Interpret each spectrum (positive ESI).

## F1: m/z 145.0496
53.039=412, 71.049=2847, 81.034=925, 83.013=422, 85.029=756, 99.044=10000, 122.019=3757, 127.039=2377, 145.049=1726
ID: Composition C6H9O4+; not identified further. Eluted at 5 s.
Fragment ions: 53.039 C4H5+ (C2H4O4 lost); 71.049 C4H7O+ (C2H2O3 lost); 81.034 C5H5O+ (CH2O2 + H2O lost); 83.013 C4H3O2+ (C2H6O2 lost); 85.029 C4H5O2+ (C2H4O2 lost); 99.044 C5H7O2+ (CH2O2 lost); 127.039 C6H7O3+ (H2O lost); 145.049 precursor

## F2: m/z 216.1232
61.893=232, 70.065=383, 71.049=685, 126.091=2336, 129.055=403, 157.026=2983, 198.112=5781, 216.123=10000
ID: Composition C10H18NO4+; not identified further. Eluted at 6 s.
Fragment ions: 70.065 C4H8N+; 71.049 C4H7O+; 126.091 C7H12NO+ (C3H6O3 lost); 129.055 C6H9O3+ (C4H9NO lost); 198.112 C10H16NO3+ (H2O lost); 216.123 precursor

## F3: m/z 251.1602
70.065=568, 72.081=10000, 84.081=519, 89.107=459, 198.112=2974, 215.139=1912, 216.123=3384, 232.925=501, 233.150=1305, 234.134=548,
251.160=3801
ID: Ion C10H23N2O5+, likely [M+H]+ of C10H22N2O5; structure open. Likely class: Organooxygen compounds. Eluted at 14 s.
Possible structures for C10H22N2O5 [M+H]+ (probability): NCCCCNCC(=O)C(O)C(O)C(O)CO (in silico): 0.05; NCCCCNC1C(O)OC(CO)C(O)C1O (in silico): 0.04; NCCCCNCC1(O)OC(CO)C(O)C1O (in silico): 0.04; NCCCCNC(C=O)C(O)C(O)C(O)CO (in silico): 0.03; not listed: 0.84
Fragment ions: 70.065 C4H8N+; 72.081 C4H10N+; 84.081 C5H10N+; 89.107 C4H13N2+; 198.112 C10H16NO3+ (2 H2O + NH3 lost); 215.139 C10H19N2O3+ (2 H2O lost); 216.123 C10H18NO4+ (H2O + NH3 lost); 233.150 C10H21N2O4+ (H2O lost); 234.134 C10H20NO5+ (NH3 lost); 251.160 precursor

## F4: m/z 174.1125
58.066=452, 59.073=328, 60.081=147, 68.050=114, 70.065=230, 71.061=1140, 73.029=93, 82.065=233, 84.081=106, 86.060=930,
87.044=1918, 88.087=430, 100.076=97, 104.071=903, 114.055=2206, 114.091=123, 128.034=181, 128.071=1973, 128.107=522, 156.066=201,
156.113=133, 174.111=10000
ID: Ion C8H16NO3+, likely [M+H]+ of C8H15NO3; structure open. Eluted at 19 s.
Fragment ions: 58.066 C3H8N+; 60.081 C3H10N+; 68.050 C4H6N+; 70.065 C4H8N+; 73.029 C3H5O2+; 82.065 C5H8N+ (C3H8O3 lost); 84.081 C5H10N+ (C3H6O3 lost); 86.060 C4H8NO+ (C4H8O2 lost); 87.044 C4H7O2+ (C4H9NO lost); 100.076 C5H10NO+ (C3H6O2 lost); 104.071 C4H10NO2+ (C4H6O lost); 114.055 C5H8NO2+ (C3H8O lost); 114.091 C6H12NO+ (C2H4O2 lost); 128.071 C6H10NO2+ (C2H6O lost); 128.107 C7H14NO+ (CH2O2 lost); 174.111 precursor

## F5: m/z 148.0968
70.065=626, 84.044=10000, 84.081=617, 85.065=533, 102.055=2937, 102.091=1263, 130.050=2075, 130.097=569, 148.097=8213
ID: Composition C6H14NO3+; not identified further. Eluted at 20 s.
Fragment ions: 70.065 C4H8N+ (C2H6O3 lost); 84.044 C4H6NO+ (C2H8O2 lost); 84.081 C5H10N+ (CH2O2 + H2O lost); 85.065 C5H9O+ (CH5NO2 lost); 102.055 C4H8NO2+ (C2H6O lost); 102.091 C5H12NO+ (CH2O2 lost); 148.097 precursor

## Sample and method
Source given for the study: environmental samples
Acquired on: Q Exactive
Preparation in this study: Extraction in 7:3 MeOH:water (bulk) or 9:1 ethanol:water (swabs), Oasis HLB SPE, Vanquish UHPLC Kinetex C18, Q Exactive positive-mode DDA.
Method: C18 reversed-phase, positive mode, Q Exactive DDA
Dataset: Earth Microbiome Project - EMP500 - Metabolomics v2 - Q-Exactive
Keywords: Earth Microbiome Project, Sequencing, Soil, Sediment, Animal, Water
